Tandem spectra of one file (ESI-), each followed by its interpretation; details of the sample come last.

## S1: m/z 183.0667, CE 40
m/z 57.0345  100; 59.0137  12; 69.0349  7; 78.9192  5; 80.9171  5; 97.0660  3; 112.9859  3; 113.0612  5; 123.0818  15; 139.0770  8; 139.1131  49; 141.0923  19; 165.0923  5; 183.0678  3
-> Composition C9H11O4-; not identified further. Estimated probability 0.97. RT 5.6 min.
Fragment ions: 57.0345: C3H5O-; 59.0137: C2H3O2-; 69.0349: C4H5O-; 113.0612: C6H9O2- (C3H2O2 lost); 139.0770: C8H11O2- (CO2 lost); 183.0678: C9H11O4- (precursor)

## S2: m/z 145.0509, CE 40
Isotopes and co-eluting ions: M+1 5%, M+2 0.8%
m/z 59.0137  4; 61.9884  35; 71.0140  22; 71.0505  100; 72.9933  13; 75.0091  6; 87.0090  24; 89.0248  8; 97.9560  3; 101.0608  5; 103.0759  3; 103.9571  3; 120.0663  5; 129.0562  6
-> Composition C6H9O4-; not identified further. Estimated probability 1.00. RT 6.3 min.
Fragment ions: 71.0140: C3H3O2- (C3H6O2 lost); 71.0505: C4H7O- (C2H2O3 lost); 72.9933: C2HO3- (C4H8O lost); 75.0091: C2H3O3- (C4H6O lost); 87.0090: C3H3O3- (C3H6O lost); 89.0248: C3H5O3- (C3H4O lost); 101.0608: C5H9O2- (CO2 lost)

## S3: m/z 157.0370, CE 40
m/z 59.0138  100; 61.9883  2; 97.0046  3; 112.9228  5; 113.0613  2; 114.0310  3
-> Ion C4H5N4O3-, likely [M-H]- of C4H6N4O3; structure open. Estimated probability 0.95. RT 6.9 min.
Fragment ions: 59.0138: C2H3O2- (C2H2N4O lost)
Chance of each structure for C4H6N4O3 [M-H]-: 0.48 Allantoin, NC(=O)NC1N=C(O)N=C1O; 0.03 6-amino-5-hydroxyimino-1,3-diazinane-2,4-dione, NC1NC(=O)NC(=O)C1=NO; 0.49 not listed

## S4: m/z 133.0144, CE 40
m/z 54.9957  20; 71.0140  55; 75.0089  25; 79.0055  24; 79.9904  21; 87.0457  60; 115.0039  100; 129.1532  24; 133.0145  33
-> Composition C4H5O5-; not identified further. Estimated probability 1.00. RT 7.8 min.
Fragment ions: 71.0140: C3H3O2- (CH2O3 lost); 75.0089: C2H3O3- (C2H2O2 lost); 79.9904: C4O2-•; 115.0039: C4H3O4- (H2O lost); 133.0145: C4H5O5- (precursor)

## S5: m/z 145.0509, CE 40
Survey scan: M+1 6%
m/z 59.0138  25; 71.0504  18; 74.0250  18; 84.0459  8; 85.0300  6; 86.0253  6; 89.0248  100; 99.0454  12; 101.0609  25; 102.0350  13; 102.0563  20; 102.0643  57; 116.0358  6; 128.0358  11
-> Composition C6H9O4-; not identified further. Estimated probability 0.95. RT 7.9 min.
Fragment ions: 59.0138: C2H3O2- (C4H6O2 lost); 71.0504: C4H7O- (C2H2O3 lost); 85.0300: C4H5O2- (C2H4O2 lost); 89.0248: C3H5O3- (C3H4O lost); 99.0454: C5H7O2- (CH2O2 lost); 101.0609: C5H9O2- (CO2 lost)

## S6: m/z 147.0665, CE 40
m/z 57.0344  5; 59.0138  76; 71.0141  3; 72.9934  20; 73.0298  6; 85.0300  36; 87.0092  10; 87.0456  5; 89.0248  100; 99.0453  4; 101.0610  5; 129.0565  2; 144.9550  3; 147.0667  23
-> Composition C6H11O4-; not identified further. Estimated probability 1.00. RT 8.0 min.
Fragment ions: 57.0344: C3H5O- (C3H6O3 lost); 59.0138: C2H3O2- (C4H8O2 lost); 72.9934: C2HO3- (C4H10O lost); 73.0298: C3H5O2- (C3H6O2 lost); 85.0300: C4H5O2- (C2H6O2 lost); 87.0092: C3H3O3- (C3H8O lost); 87.0456: C4H7O2- (C2H4O2 lost); 89.0248: C3H5O3- (C3H6O lost); 99.0453: C5H7O2- (CH4O2 lost); 101.0610: C5H9O2- (CH2O2 lost); 147.0667: C6H11O4- (precursor)

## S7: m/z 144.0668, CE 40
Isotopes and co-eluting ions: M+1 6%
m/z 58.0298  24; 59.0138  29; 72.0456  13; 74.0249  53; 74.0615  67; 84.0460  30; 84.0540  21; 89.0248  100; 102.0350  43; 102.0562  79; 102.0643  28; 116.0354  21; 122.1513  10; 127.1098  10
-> Composition C6H10NO3-; not identified further. Likely class: Carboxylic acids and derivatives. Estimated probability 0.98. RT 8.1 min.
Fragment ions: 58.0298: C2H4NO- (C4H6O2 lost); 59.0138: C2H3O2- (C4H7NO lost); 72.0456: C3H6NO- (C3H4O2 lost); 74.0249: C2H4NO2- (C4H6O lost); 74.0615: C3H8NO- (C3H2O2 lost); 84.0460: C4H6NO- (C2H4O2 lost); 89.0248: C3H5O3- (C3H5N lost); 102.0562: C4H8NO2- (C2H2O lost); 116.0354: C4H6NO3- (C2H4 lost)

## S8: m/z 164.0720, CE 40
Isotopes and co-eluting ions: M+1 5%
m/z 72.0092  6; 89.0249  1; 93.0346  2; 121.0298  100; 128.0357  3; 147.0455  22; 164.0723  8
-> Ion C9H10NO2-, likely [M-H]- of C9H11NO2; structure open. Estimated probability 0.98. RT 8.5 min.
Fragment ions: 72.0092: C2H2NO2- (C7H8 lost); 121.0298: C7H5O2- (C2H5N lost); 147.0455: C9H7O2- (NH3 lost); 164.0723: C9H10NO2- (precursor)
Chance of each structure for C9H11NO2 [M-H]-: 0.18 Phenylalanine, NC(Cc1ccccc1)C(=O)O; 0.04 2-amino-3,4-dihydro-2H-chromen-7-ol, NC1CCc2ccc(O)cc2O1; 0.78 not listed

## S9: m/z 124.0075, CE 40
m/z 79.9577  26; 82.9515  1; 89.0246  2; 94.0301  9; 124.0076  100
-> C2H7NO3S, seen as [M-H]-; assigned to Taurine, NCCS(=O)(=O)O. Likely class: Organic sulfonic acids and derivatives. Estimated probability 0.97. RT 8.5 min.
Chance of each structure for C2H7NO3S [M-H]-: 0.97 Taurine, NCCS(=O)(=O)O; 0.03 not listed

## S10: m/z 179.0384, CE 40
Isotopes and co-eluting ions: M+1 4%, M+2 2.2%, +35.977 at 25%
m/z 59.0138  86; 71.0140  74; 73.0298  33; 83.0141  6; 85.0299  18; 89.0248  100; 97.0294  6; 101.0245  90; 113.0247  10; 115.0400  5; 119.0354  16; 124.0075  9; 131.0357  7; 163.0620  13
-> Ion C6H11O4S-, likely [M-H]- of C6H12O4S; structure open. Estimated probability 0.86. RT 8.8 min.
Fragment ions: 59.0138: C2H3O2-; 71.0140: C3H3O2-; 73.0298: C3H5O2-; 83.0141: C4H3O2- (C2H8O2S lost); 85.0299: C4H5O2- (C2H6O2S lost); 89.0248: C3H5O3- (C3H6OS lost); 97.0294: C5H5O2- (CH6O2S lost); 101.0245: C4H5O3- (C2H6OS lost); 113.0247: C5H5O3- (CH6OS lost); 115.0400: C5H7O3- (CH4OS lost); 119.0354: C4H7O4- (C2H4S lost); 131.0357: C5H7O4- (CH4S lost)
Chance of each structure for C6H12O4S [M-H]-: 0.22 S5-methyl-5-thio-ribose, CSCC1OC(O)C(O)C1O; 0.12 2-(hydroxymethyl)-5-methylsulfanyloxolane-3,4-diol, CSC1OC(CO)C(O)C1O; 0.03 2-(hydroxymethyl)-5-sulfanyloxane-3,4-diol, OCC1OCC(S)C(O)C1O; 0.03 2-(sulfanylmethyl)oxane-3,4,5-triol, OC1COC(CS)C(O)C1O (in silico); 0.60 not listed

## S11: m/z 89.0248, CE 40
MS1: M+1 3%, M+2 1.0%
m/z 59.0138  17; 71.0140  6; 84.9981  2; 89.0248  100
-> Composition C3H5O3-; not identified further. Possibly formed in the source. Estimated probability 0.99. RT 9.0 min.
Fragment ions: 59.0138: C2H3O2- (CH2O lost); 71.0140: C3H3O2- (H2O lost); 89.0248: C3H5O3- (precursor)

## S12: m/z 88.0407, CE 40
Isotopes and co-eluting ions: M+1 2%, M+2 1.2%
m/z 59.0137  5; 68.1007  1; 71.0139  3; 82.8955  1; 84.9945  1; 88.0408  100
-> Ion C3H6NO2-, likely [M-H]- of C3H7NO2; structure open. Estimated probability 0.98. RT 9.0 min.
Fragment ions: 59.0137: C2H3O2- (CH3N lost); 71.0139: C3H3O2- (NH3 lost); 88.0408: C3H6NO2- (precursor)
Chance of each structure for C3H7NO2 [M-H]-: 0.41 beta-Alanine, NCCC(=O)O; 0.04 Alanine, CC(N)C(=O)O; 0.55 not listed

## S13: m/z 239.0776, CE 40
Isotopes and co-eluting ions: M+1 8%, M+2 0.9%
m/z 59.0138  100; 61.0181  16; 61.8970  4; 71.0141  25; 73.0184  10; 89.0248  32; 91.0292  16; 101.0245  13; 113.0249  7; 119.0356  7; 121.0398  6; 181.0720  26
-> Composition C8H15O8-; not identified further. Estimated probability 1.00. RT 9.2 min.
Fragment ions: 59.0138: C2H3O2-; 71.0141: C3H3O2-; 89.0248: C3H5O3-; 101.0245: C4H5O3-; 113.0249: C5H5O3-; 119.0356: C4H7O4-; 181.0720: C6H13O6- (C2H2O2 lost)

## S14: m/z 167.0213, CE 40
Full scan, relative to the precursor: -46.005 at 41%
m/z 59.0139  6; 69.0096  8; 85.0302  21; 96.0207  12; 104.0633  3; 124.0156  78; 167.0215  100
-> Composition C5H3N4O3-; not identified further. Estimated probability 1.00. RT 9.5 min.
Fragment ions: 69.0096: C2HN2O- (C3H2N2O2 lost); 96.0207: C3H2N3O- (C2HNO2 lost); 124.0156: C4H2N3O2- (HNCO lost); 167.0215: C5H3N4O3- (precursor)

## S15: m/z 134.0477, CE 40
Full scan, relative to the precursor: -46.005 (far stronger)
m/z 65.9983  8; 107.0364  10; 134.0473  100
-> Composition C5H4N5-; not identified further. Estimated probability 0.99. RT 9.8 min.
Fragment ions: 107.0364: C4H3N4- (HCN lost); 134.0473: C5H4N5- (precursor)

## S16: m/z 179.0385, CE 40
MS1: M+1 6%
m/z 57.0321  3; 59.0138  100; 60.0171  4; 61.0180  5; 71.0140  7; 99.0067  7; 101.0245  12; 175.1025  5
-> Ion C6H11O4S-, likely [M-H]- of C6H12O4S; structure open. Estimated probability 0.95. RT 9.9 min.
Fragment ions: 59.0138: C2H3O2-; 71.0140: C3H3O2-; 101.0245: C4H5O3- (C2H6OS lost)

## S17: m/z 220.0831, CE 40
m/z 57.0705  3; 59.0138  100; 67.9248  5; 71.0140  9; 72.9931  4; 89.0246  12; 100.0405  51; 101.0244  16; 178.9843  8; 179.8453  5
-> [M-H]-, C8H15NO6, CC(O)=NC1C(O)OC(CO)C(O)C1O, N-acetylglucosamine [level 2] Could also be N-Acetyl-D-Mannosamine (CC(=O)NC(C=O)C(O)C(O)C(O)CO). RT 10.3 min.
Fragment ions: 59.0138: C2H3O2-; 89.0246: C3H5O3-; 100.0405: C4H6NO2-; 101.0244: C4H5O3-

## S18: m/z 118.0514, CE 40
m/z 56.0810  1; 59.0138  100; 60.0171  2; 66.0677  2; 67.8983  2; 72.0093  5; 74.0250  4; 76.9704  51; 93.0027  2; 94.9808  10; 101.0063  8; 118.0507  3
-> Ion C4H8NO3-, likely [M-H]- of C4H9NO3; structure open. Estimated probability 0.99. RT 10.8 min.
Fragment ions: 59.0138: C2H3O2- (C2H5NO lost); 72.0093: C2H2NO2- (C2H6O lost); 118.0507: C4H8NO3- (precursor)
Chance of each structure for C4H9NO3 [M-H]-: 0.38 .gamma.-Amino-.beta.-hydroxybutyric acid, NCC(O)CC(=O)O; 0.11 threonine, CC(O)C(N)C(=O)O; 0.05 N-ethoxy-N-hydroxyacetamide, CCON(O)C(C)=O; 0.03 N-hydroxy-N-(2-hydroxyethyl)acetamide, CC(=O)N(O)CCO; 0.43 not listed

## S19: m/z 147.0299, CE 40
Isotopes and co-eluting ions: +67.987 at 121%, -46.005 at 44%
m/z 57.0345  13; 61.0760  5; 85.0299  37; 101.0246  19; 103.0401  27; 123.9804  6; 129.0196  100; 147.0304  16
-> Composition C5H7O5-; not identified further. Estimated probability 0.92. RT 10.9 min.
Fragment ions: 57.0345: C3H5O- (C2H2O4 lost); 85.0299: C4H5O2- (CH2O3 lost); 101.0246: C4H5O3- (CH2O2 lost); 103.0401: C4H7O3- (CO2 lost); 129.0196: C5H5O4- (H2O lost); 147.0304: C5H7O5- (precursor)

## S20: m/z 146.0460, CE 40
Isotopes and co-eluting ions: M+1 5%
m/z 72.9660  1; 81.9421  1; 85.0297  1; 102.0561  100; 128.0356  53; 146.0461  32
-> C5H9NO4, seen as [M-H]-; assigned to glutamic acid, NC(CCC(=O)O)C(=O)O. Likely class: Carboxylic acids and derivatives. Estimated probability 0.96. RT 11.2 min.
Fragment ions: 102.0561: C4H8NO2- (CO2 lost); 128.0356: C5H6NO3- (H2O lost); 146.0461: C5H8NO4- (precursor)
Chance of each structure for C5H9NO4 [M-H]-: 0.96 glutamic acid, NC(CCC(=O)O)C(=O)O; 0.04 not listed

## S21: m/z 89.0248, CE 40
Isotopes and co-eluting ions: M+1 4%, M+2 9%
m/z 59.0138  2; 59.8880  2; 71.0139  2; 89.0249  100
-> Ion C3H5O3-, likely [M-H]- of C3H6O3; structure open. Estimated probability 0.91. RT 11.3 min.
Fragment ions: 59.0138: C2H3O2- (CH2O lost); 71.0139: C3H3O2- (H2O lost); 89.0249: C3H5O3- (precursor)
Chance of each structure for C3H6O3 [M-H]-: 0.26 3-(hydroxymethyl)oxiran-2-ol, OCC1OC1O; 0.12 2-(hydroxymethyl)oxiran-2-ol, OCC1(O)CO1; 0.11 Glyceraldehyde, O=CC(O)CO; 0.51 not listed

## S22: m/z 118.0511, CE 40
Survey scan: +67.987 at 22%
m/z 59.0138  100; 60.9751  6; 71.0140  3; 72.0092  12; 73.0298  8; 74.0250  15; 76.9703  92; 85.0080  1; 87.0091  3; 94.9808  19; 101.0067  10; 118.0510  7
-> Ion C4H8NO3-, likely [M-H]- of C4H9NO3; structure open. Estimated probability 0.99. RT 11.4 min.
Fragment ions: 59.0138: C2H3O2- (C2H5NO lost); 72.0092: C2H2NO2- (C2H6O lost); 73.0298: C3H5O2- (CH3NO lost); 74.0250: C2H4NO2- (C2H4O lost); 118.0510: C4H8NO3- (precursor)
Chance of each structure for C4H9NO3 [M-H]-: 0.38 .gamma.-Amino-.beta.-hydroxybutyric acid, NCC(O)CC(=O)O; 0.11 threonine, CC(O)C(N)C(=O)O; 0.05 N-ethoxy-N-hydroxyacetamide, CCON(O)C(C)=O; 0.03 N-hydroxy-N-(2-hydroxyethyl)acetamide, CC(=O)N(O)CCO; 0.43 not listed

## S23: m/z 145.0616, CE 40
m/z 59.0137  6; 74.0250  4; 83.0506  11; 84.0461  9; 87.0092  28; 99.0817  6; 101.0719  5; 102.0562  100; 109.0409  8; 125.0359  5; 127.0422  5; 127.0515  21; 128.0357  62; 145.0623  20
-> Composition C5H9N2O3-; not identified further. Likely class: Carboxylic acids and derivatives. Estimated probability 1.00. RT 11.4 min.
Fragment ions: 59.0137: C2H3O2- (C3H6N2O lost); 84.0461: C4H6NO- (CH3NO2 lost); 87.0092: C3H3O3- (C2H6N2 lost); 101.0719: C4H9N2O- (CO2 lost); 102.0562: C4H8NO2- (HNCO lost); 109.0409: C5H5N2O- (2 H2O lost); 127.0515: C5H7N2O2- (H2O lost); 128.0357: C5H6NO3- (NH3 lost); 145.0623: C5H9N2O3- (precursor)

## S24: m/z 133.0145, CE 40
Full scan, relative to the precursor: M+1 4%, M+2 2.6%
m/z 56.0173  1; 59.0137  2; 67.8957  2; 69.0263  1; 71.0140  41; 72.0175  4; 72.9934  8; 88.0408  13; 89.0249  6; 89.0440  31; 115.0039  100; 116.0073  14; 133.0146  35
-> Composition C4H5O5-; not identified further. Estimated probability 1.00. RT 11.5 min.
Fragment ions: 71.0140: C3H3O2- (CH2O3 lost); 72.9934: C2HO3- (C2H4O2 lost); 89.0249: C3H5O3- (CO2 lost); 115.0039: C4H3O4- (H2O lost); 133.0146: C4H5O5- (precursor)

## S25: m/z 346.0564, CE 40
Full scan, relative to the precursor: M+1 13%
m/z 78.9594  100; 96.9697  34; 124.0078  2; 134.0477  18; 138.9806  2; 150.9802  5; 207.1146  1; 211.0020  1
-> Neutral formula C10H14N5O7P ([M-H]-); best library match adenosine 5'-monophosphate, SMILES Nc1ncnc2c1ncn2C1OC(COP(=O)(O)O)C(O)C1O. Could also be 2'-Deoxyguanosine 5'-monophosphate (Nc1nc(=O)c2ncn(C3CC(O)C(COP(=O)(O)O)O3)c2[nH]1). RT 11.7 min.
Fragment ions: 78.9594: O3P-; 96.9697: H2O4P-; 134.0477: C5H4N5-; 138.9806: C2H4O5P-; 150.9802: C3H4O5P-

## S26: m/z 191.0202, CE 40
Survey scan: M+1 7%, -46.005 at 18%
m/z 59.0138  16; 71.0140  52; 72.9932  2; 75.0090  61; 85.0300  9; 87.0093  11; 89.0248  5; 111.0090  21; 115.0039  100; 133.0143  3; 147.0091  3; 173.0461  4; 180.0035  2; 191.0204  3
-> Composition C6H7O7-; not identified further. Estimated probability 1.00. RT 13.1 min.
Fragment ions: 59.0138: C2H3O2-; 71.0140: C3H3O2-; 75.0090: C2H3O3-; 85.0300: C4H5O2-; 87.0093: C3H3O3-; 89.0248: C3H5O3-; 111.0090: C5H3O3- (CH4O4 lost); 115.0039: C4H3O4- (C2H4O3 lost); 191.0204: C6H7O7- (precursor)

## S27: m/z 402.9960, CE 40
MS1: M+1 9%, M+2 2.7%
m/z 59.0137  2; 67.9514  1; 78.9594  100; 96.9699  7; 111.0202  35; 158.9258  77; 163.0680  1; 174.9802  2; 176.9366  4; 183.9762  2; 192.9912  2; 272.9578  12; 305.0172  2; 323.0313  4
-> [M-H]-, C9H14N2O12P2, c1cc(O)nc(=O)n1C1OC(COP(=O)(O)OP(=O)(O)O)C(O)C1O, Uridine 5'-diphosphate [level 2]. RT 15.3 min.
Fragment ions: 78.9594: O3P- metaphosphate; 96.9699: H2O4P- dihydrogen phosphate; 111.0202: C4H3N2O2- (piece *n1ccc(O)nc1=O); 174.9802: C5H4O5P-; 192.9912: C5H6O6P-; 272.9578: C5H7O9P2-; 305.0172: C9H10N2O8P- (piece *P(=O)(O)OCC1OC(n2ccc(O)nc2=O)C(O)C1O)

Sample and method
Organism: Mus musculus
Mass spectrometer: Thermo Q Exactive Plus Orbitrap
Material: bone marrow-derived macrophages
Genotype: wild type
Treatment: untreated
Title: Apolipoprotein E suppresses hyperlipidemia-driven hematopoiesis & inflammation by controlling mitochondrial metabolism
